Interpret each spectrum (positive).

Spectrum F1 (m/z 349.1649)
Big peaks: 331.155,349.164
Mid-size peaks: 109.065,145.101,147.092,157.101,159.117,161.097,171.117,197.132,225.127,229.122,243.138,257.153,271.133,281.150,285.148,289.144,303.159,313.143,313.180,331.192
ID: Ion C19H25O6+, likely [M+H]+ of C19H24O6; structure open. Eluted at 323 s.
Assigned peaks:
- 109.065 C7H9O+
- 145.101 C11H13+
- 157.101 C12H13+
- 159.117 C12H15+
- 161.097 C11H13O+
- 171.117 C13H15+
- 197.132 C15H17+
- 225.127 C16H17O+
- 229.122 C15H17O2+
- 243.138 C16H19O2+
- 257.153 C17H21O2+ loss of C2H4O4
- 271.133 C17H19O3+ loss of C2H6O3
- 285.148 C18H21O3+ loss of CH2O2 + H2O
- 289.144 C17H21O4+ loss of C2H4O2
- 303.159 C18H23O4+ loss of CH2O2
- 313.143 C19H21O4+ loss of 2 H2O
- 331.155 C19H23O5+ loss of H2O
- 349.164 precursor

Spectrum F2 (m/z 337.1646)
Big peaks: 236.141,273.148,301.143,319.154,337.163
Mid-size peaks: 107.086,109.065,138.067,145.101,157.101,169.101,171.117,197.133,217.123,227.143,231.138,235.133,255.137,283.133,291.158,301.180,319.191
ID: Ion formula C18H25O6+; adduct and structure open. Eluted at 333 s.
Assigned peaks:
- 107.086 C8H11+
- 109.065 C7H9O+
- 138.067 C8H10O2+•
- 145.101 C11H13+
- 157.101 C12H13+
- 169.101 C13H13+
- 171.117 C13H15+
- 197.133 C15H17+
- 217.123 C14H17O2+
- 227.143 C16H19O+
- 231.138 C15H19O2+
- 235.133 C14H19O3+
- 236.141 C14H20O3+•
- 273.148 C17H21O3+ loss of CH2O2 + H2O
- 283.133 C18H19O3+ loss of 3 H2O
- 301.143 C18H21O4+ loss of 2 H2O
- 319.154 C18H23O5+ loss of H2O
- 337.163 precursor

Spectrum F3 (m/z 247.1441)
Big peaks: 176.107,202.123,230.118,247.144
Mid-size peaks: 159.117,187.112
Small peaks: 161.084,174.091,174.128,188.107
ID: Ion formula C14H19N2O2+; adduct and structure open. Eluted at 330 s.
Assigned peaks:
- 159.117 C12H15+ loss of C2H4N2O2
- 174.091 C11H12NO+ loss of C3H7NO
- 174.128 C12H16N+ loss of C2H3NO2
- 176.107 C11H14NO+ loss of C3H5NO
- 187.112 C13H15O+ loss of CH4N2O
- 188.107 C12H14NO+ loss of C2H5NO
- 202.123 C13H16NO+ loss of CH3NO
- 230.118 C14H16NO2+ loss of NH3
- 247.144 precursor

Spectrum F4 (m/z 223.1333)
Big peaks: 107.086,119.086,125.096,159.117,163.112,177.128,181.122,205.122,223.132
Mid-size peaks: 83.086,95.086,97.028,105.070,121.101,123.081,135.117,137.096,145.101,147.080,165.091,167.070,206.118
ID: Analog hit: 2-(6-hydroxy-6-methyloctyl)-2H-furan-5-one | CCC(C)(O)CCCCCC1C=CC(=O)O1 | [M+H-H2O]+ | delta +13.9793 | +O -H2. 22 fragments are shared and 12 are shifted. Ion formula C13H19O3+. Treat the relationship as a lead only. Eluted at 334 s.
Assigned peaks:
- 83.086 C6H11+
- 95.086 C7H11+
- 97.028 C5H5O2+
- 105.070 C8H9+
- 107.086 C8H11+
- 119.086 C9H11+
- 121.101 C9H13+
- 123.081 C8H11O+
- 125.096 C8H13O+ loss of C5H6O2
- 135.117 C10H15+ loss of C3H4O3
- 137.096 C9H13O+ loss of C4H6O2
- 145.101 C11H13+ loss of C2H6O3
- 147.080 C10H11O+ loss of C3H8O2
- 163.112 C11H15O+ loss of C2H4O2
- 167.070 C9H11O3+ loss of C4H8
- 177.128 C12H17O+ loss of CH2O2
- 205.122 C13H17O2+ loss of H2O
- 223.132 precursor

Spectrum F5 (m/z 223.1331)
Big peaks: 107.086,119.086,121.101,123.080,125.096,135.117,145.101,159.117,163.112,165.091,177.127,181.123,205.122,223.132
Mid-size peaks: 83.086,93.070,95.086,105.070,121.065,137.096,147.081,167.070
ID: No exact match. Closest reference: 2-(6-hydroxy-6-methyloctyl)-2H-furan-5-one, CCC(C)(O)CCCCCC1C=CC(=O)O1 ([M+H-H2O]+ 209.1536), shifted by +13.9793 (+O -H2). (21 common, 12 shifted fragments) Ion formula C13H19O3+. The link is tentative. Eluted at 327 s.
Assigned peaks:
- 83.086 C6H11+
- 93.070 C7H9+
- 95.086 C7H11+
- 105.070 C8H9+
- 107.086 C8H11+
- 119.086 C9H11+
- 121.065 C8H9O+
- 121.101 C9H13+
- 123.080 C8H11O+
- 125.096 C8H13O+ loss of C5H6O2
- 135.117 C10H15+ loss of C3H4O3
- 137.096 C9H13O+ loss of C4H6O2
- 145.101 C11H13+ loss of C2H6O3
- 147.081 C10H11O+ loss of C3H8O2
- 163.112 C11H15O+ loss of C2H4O2
- 167.070 C9H11O3+ loss of C4H8
- 177.127 C12H17O+ loss of CH2O2
- 205.122 C13H17O2+ loss of H2O
- 223.132 precursor

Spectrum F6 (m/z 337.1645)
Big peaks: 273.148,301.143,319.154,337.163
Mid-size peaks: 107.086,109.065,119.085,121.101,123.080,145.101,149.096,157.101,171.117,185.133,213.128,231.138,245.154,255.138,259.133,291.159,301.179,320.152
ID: Ion C18H25O6+, likely [M+H]+ of C18H24O6; structure open. Eluted at 328 s.
Assigned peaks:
- 107.086 C8H11+
- 109.065 C7H9O+
- 119.085 C9H11+
- 121.101 C9H13+
- 123.080 C8H11O+
- 145.101 C11H13+
- 149.096 C10H13O+
- 157.101 C12H13+
- 171.117 C13H15+
- 185.133 C14H17+
- 213.128 C15H17O+
- 231.138 C15H19O2+
- 245.154 C16H21O2+ loss of C2H4O4
- 255.138 C17H19O2+ loss of CH6O4
- 259.133 C16H19O3+ loss of C2H6O3
- 273.148 C17H21O3+ loss of CH2O2 + H2O
- 291.159 C17H23O4+ loss of CH2O2
- 301.143 C18H21O4+ loss of 2 H2O
- 319.154 C18H23O5+ loss of H2O
- 337.163 precursor

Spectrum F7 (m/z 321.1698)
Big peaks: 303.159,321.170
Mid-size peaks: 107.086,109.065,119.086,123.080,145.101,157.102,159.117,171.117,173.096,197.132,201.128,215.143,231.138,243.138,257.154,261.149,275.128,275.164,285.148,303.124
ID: Ion C18H25O5+, likely [M+H]+ of C18H24O5; structure open. Eluted at 334 s.
Assigned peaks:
- 107.086 C8H11+
- 109.065 C7H9O+
- 119.086 C9H11+
- 123.080 C8H11O+
- 145.101 C11H13+
- 157.102 C12H13+
- 159.117 C12H15+
- 171.117 C13H15+
- 173.096 C12H13O+
- 197.132 C15H17+
- 201.128 C14H17O+
- 215.143 C15H19O+
- 231.138 C15H19O2+ loss of C3H6O3
- 243.138 C16H19O2+ loss of C2H6O3
- 257.154 C17H21O2+ loss of CH2O2 + H2O
- 261.149 C16H21O3+ loss of C2H4O2
- 275.128 C16H19O4+ loss of C2H6O
- 275.164 C17H23O3+ loss of CH2O2
- 285.148 C18H21O3+ loss of 2 H2O
- 303.159 C18H23O4+ loss of H2O
- 321.170 precursor

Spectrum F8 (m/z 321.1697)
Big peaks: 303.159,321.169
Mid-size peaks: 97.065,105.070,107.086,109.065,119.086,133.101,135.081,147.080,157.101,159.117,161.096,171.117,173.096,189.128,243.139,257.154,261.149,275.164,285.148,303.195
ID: Ion C18H25O5+, likely [M+H]+ of C18H24O5; structure open. Eluted at 328 s.
Assigned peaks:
- 97.065 C6H9O+
- 105.070 C8H9+
- 107.086 C8H11+
- 109.065 C7H9O+
- 119.086 C9H11+
- 133.101 C10H13+
- 135.081 C9H11O+
- 147.080 C10H11O+
- 157.101 C12H13+
- 159.117 C12H15+
- 161.096 C11H13O+
- 171.117 C13H15+
- 173.096 C12H13O+
- 189.128 C13H17O+
- 243.139 C16H19O2+ loss of C2H6O3
- 257.154 C17H21O2+ loss of CH2O2 + H2O
- 261.149 C16H21O3+ loss of C2H4O2
- 275.164 C17H23O3+ loss of CH2O2
- 285.148 C18H21O3+ loss of 2 H2O
- 303.159 C18H23O4+ loss of H2O
- 321.169 precursor

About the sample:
Source given for the study: environmental samples
MS platform: Q Exactive
Study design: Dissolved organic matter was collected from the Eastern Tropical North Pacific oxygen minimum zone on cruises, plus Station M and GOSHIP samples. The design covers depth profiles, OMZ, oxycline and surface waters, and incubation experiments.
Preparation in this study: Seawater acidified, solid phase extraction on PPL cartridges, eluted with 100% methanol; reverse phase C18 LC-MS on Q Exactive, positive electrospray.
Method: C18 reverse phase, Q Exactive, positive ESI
Extract: solid phase extraction (PPL), methanol
Material: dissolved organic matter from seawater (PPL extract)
Data set: Lab ETNP 2017 and 2018
Repository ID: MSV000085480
